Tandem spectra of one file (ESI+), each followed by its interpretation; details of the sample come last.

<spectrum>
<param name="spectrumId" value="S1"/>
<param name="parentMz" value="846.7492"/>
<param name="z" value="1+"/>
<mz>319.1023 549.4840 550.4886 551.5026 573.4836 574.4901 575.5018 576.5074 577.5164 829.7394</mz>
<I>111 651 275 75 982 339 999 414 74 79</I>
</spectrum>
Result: Lipid: TG 50:3 (C53H96O6, [M+NH4]+). Eluted at 8.1 min. Collision energy 20.
Peak formulas, by exact mass: 549.4840 = C35H65O4+ | 551.5026 = C35H67O4+ | 573.4836 = C37H65O4+ | 575.5018 = C37H67O4+ | 577.5164 = C37H69O4+

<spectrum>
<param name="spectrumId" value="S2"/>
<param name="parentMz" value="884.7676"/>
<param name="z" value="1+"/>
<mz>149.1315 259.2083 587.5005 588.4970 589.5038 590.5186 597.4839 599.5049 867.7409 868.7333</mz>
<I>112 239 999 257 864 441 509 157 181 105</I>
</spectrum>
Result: Ion formula C56H102NO6+; adduct and structure open. Eluted at 8.2 min. Collision energy 20.
Peak formulas, by exact mass: 149.1315 = C11H17+ | 587.5005 = C38H67O4+ | 588.4970 = C37H66NO4+ | 589.5038 = C37H67NO4+• | 590.5186 = C37H68NO4+ | 597.4839 = C39H65O4+ | 599.5049 = C39H67O4+ | 867.7409 = C56H99O6+ (NH3 lost) | 868.7333 = C55H98NO6+ (CH4 lost)

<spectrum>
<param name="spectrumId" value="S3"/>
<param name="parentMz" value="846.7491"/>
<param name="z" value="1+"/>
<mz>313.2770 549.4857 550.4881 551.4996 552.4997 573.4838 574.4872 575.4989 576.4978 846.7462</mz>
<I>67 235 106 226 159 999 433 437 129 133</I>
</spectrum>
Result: Ion formula C53H100NO6+; adduct and structure open. Eluted at 8.2 min. Collision energy 20.
Peak formulas, by exact mass: 549.4857 = C35H65O4+ | 551.4996 = C35H67O4+ | 552.4997 = C34H66NO4+ | 573.4838 = C37H65O4+ | 576.4978 = C36H66NO4+ | 846.7462 = precursor

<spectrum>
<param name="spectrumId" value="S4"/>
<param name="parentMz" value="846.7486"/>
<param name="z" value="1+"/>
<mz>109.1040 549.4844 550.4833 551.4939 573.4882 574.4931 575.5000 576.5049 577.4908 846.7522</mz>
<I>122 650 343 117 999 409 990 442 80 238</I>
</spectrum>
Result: Ion formula C53H100NO6+; adduct and structure open. Likely class: Glycerolipids. Eluted at 8.1 min. Collision energy 20.
Peak formulas, by exact mass: 549.4844 = C35H65O4+ | 550.4833 = C34H64NO4+ | 573.4882 = C37H65O4+ | 575.5000 = C37H67O4+ | 846.7522 = precursor

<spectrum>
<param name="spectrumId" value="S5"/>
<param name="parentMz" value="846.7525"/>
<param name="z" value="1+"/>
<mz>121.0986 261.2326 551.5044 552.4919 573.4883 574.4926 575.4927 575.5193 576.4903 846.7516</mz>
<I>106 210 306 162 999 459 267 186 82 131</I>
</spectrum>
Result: Ion formula C53H100NO6+; adduct and structure open. Eluted at 8.2 min. Collision energy 20.
Peak formulas, by exact mass: 551.5044 = C35H67O4+ | 573.4883 = C37H65O4+ | 846.7516 = precursor

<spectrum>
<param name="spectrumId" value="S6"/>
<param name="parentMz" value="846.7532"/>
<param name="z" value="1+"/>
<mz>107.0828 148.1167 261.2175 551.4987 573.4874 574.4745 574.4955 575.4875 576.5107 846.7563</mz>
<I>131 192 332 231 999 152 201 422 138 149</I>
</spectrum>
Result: Ion formula C53H100NO6+; adduct and structure open. Likely class: Glycerolipids. Eluted at 8.3 min. Collision energy 20.
Peak formulas, by exact mass: 573.4874 = C37H65O4+ | 574.4955 = C37H66O4+• | 575.4875 = C36H65NO4+• | 576.5107 = C37H68O4+• | 846.7563 = precursor

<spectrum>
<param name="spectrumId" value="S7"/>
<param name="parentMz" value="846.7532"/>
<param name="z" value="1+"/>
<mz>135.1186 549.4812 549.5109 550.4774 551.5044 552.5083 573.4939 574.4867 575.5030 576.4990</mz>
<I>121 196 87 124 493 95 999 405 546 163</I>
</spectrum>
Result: Ion formula C53H100NO6+; adduct and structure open. Eluted at 8.2 min. Collision energy 20.
Peak formulas, by exact mass: 551.5044 = C35H67O4+ | 574.4867 = C36H64NO4+ | 575.5030 = C37H67O4+ | 576.4990 = C36H66NO4+

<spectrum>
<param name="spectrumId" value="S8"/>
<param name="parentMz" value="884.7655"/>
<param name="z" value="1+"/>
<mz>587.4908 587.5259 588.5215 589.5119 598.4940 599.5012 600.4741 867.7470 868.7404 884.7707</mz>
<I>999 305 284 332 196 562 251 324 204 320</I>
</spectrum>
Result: Ion formula C56H102NO6+; adduct and structure open. Likely class: Glycerolipids. Eluted at 8.1 min. Collision energy 20.
Peak formulas, by exact mass: 587.4908 = C37H65NO4+• | 587.5259 = C35H71O6+ | 588.5215 = C34H70NO6+ | 598.4940 = C39H66O4+• | 599.5012 = C39H67O4+ | 600.4741 = C38H64O5+• | 867.7470 = C56H99O6+ (NH3 lost) | 868.7404 = C55H98NO6+ (CH4 lost) | 884.7707 = precursor

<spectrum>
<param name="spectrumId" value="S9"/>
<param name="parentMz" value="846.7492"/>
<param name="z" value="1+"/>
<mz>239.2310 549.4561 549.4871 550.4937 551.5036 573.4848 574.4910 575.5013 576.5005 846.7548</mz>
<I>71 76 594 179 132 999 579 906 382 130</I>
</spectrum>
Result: Ion formula C53H100NO6+; adduct and structure open. Eluted at 8.2 min. Collision energy 20.
Peak formulas, by exact mass: 549.4871 = C35H65O4+ | 551.5036 = C35H67O4+ | 573.4848 = C37H65O4+ | 575.5013 = C37H67O4+ | 576.5005 = C36H66NO4+ | 846.7548 = precursor

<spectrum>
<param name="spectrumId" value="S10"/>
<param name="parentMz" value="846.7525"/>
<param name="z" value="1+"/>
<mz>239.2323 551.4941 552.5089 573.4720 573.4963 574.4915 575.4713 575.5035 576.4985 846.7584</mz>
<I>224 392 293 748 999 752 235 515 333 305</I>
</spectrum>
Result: Ion formula C53H100NO6+; adduct and structure open. Likely class: Glycerolipids. Eluted at 8.2 min. Collision energy 20.
Peak formulas, by exact mass: 573.4720 = C36H63NO4+• | 574.4915 = C37H66O4+• | 575.4713 = C36H63O5+ | 575.5035 = C37H67O4+ | 576.4985 = C36H66NO4+ | 846.7584 = precursor

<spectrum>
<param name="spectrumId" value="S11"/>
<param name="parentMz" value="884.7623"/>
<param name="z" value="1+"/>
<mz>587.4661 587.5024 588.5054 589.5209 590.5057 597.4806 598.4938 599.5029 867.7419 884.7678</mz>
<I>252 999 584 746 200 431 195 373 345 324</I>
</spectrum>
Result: Tentative composition C56H102NO6+. Eluted at 8.1 min. Collision energy 20.
Peak formulas, by exact mass: 587.4661 = C37H63O5+ | 587.5024 = C38H67O4+ | 589.5209 = C38H69O4+ | 598.4938 = C39H66O4+• | 599.5029 = C39H67O4+ | 867.7419 = C56H99O6+ (NH3 lost) | 884.7678 = precursor

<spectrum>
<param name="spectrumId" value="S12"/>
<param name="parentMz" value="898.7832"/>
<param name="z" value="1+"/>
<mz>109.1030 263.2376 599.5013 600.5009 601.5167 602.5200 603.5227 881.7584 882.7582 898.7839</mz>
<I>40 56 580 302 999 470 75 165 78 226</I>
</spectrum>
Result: Ion formula C57H104NO6+; adduct and structure open. Likely class: Glycerolipids. Eluted at 8.3 min. Collision energy 20.
Peak formulas, by exact mass: 263.2376 = C18H31O+ | 599.5013 = C39H67O4+ | 600.5009 = C38H66NO4+ | 601.5167 = C39H69O4+ | 881.7584 = C57H101O6+ (NH3 lost) | 882.7582 = C56H100NO6+ (CH4 lost) | 898.7839 = precursor

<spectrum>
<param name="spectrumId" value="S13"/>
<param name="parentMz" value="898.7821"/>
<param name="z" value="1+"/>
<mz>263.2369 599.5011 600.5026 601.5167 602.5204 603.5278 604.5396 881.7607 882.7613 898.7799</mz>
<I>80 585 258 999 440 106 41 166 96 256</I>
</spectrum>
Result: Ion formula C57H104NO6+; adduct and structure open. Likely class: Glycerolipids. Eluted at 8.3 min. Collision energy 20.
Peak formulas, by exact mass: 263.2369 = C18H31O+ | 599.5011 = C39H67O4+ | 601.5167 = C39H69O4+ | 881.7607 = C57H101O6+ (NH3 lost) | 882.7613 = C56H100NO6+ (CH4 lost) | 898.7799 = precursor

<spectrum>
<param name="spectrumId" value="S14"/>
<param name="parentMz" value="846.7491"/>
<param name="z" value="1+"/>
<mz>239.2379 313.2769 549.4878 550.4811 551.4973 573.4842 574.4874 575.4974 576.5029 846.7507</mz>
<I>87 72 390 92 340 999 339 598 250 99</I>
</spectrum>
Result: Ion formula C53H100NO6+; adduct and structure open. Likely class: Glycerolipids. Eluted at 8.2 min. Collision energy 20.
Peak formulas, by exact mass: 239.2379 = C16H31O+ | 549.4878 = C35H65O4+ | 550.4811 = C34H64NO4+ | 573.4842 = C37H65O4+ | 846.7507 = precursor

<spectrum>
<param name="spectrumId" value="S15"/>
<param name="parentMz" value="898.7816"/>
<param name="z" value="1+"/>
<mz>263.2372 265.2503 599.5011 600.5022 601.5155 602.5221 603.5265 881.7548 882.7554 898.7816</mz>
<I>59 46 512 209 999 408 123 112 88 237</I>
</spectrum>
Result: Ion formula C57H104NO6+; adduct and structure open. Likely class: Glycerolipids. Eluted at 8.3 min. Collision energy 20.
Peak formulas, by exact mass: 263.2372 = C18H31O+ | 599.5011 = C39H67O4+ | 601.5155 = C39H69O4+ | 881.7548 = C57H101O6+ (NH3 lost) | 882.7554 = C56H100NO6+ (CH4 lost) | 898.7816 = precursor

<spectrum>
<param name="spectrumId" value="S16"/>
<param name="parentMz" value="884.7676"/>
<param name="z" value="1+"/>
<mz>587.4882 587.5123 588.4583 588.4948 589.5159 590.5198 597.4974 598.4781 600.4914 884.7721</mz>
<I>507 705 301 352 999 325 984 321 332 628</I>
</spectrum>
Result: Ion formula C56H102NO6+; adduct and structure open. Eluted at 8.2 min. Collision energy 20.
Peak formulas, by exact mass: 587.4882 = C37H65NO4+• | 588.4583 = C36H62NO5+ | 588.4948 = C37H66NO4+ | 589.5159 = C38H69O4+ | 884.7721 = precursor

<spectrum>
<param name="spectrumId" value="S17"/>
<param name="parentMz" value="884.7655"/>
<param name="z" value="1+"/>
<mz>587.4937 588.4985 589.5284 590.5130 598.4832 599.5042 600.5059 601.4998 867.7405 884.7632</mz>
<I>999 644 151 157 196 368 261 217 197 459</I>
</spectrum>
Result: Ion formula C56H102NO6+; adduct and structure open. Likely class: Glycerolipids. Eluted at 8.1 min. Collision energy 20.
Peak formulas, by exact mass: 587.4937 = C37H65NO4+• | 588.4985 = C37H66NO4+ | 590.5130 = C37H68NO4+ | 598.4832 = C38H64NO4+ | 599.5042 = C39H67O4+ | 867.7405 = C56H99O6+ (NH3 lost) | 884.7632 = precursor

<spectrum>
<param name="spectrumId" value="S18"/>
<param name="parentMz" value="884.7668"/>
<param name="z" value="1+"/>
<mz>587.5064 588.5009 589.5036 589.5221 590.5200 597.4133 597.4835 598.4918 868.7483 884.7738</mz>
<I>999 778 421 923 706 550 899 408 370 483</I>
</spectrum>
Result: Ion formula C56H102NO6+; adduct and structure open. Likely class: Glycerolipids. Eluted at 8.1 min. Collision energy 20.
Peak formulas, by exact mass: 587.5064 = C38H67O4+ | 588.5009 = C37H66NO4+ | 589.5036 = C37H67NO4+• | 589.5221 = C38H69O4+ | 597.4835 = C39H65O4+ | 598.4918 = C39H66O4+• | 868.7483 = C56H100O6+• | 884.7738 = precursor

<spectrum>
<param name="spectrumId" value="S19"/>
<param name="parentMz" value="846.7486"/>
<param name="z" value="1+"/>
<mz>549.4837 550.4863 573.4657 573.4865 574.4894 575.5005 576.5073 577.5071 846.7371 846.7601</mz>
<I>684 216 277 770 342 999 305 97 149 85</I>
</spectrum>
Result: Ion formula C53H100NO6+; adduct and structure open. Likely class: Glycerolipids. Eluted at 8.1 min. Collision energy 20.
Peak formulas, by exact mass: 549.4837 = C35H65O4+ | 573.4865 = C37H65O4+ | 575.5005 = C37H67O4+ | 576.5073 = C37H68O4+• | 846.7601 = precursor

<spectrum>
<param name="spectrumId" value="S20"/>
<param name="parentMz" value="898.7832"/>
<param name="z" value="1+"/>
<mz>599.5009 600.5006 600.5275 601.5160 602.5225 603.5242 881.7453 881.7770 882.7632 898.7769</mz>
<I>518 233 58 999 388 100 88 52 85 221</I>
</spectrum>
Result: Ion formula C57H104NO6+; adduct and structure open. Eluted at 8.2 min. Collision energy 20.
Peak formulas, by exact mass: 599.5009 = C39H67O4+ | 600.5006 = C38H66NO4+ | 601.5160 = C39H69O4+ | 602.5225 = C39H70O4+• | 898.7769 = precursor

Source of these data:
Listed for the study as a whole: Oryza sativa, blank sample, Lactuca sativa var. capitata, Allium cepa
Mass spectrometer: Waters Xevo G2 Q-Tof
Sample: tissue: rhizome; organism: Allium sativum
Dataset: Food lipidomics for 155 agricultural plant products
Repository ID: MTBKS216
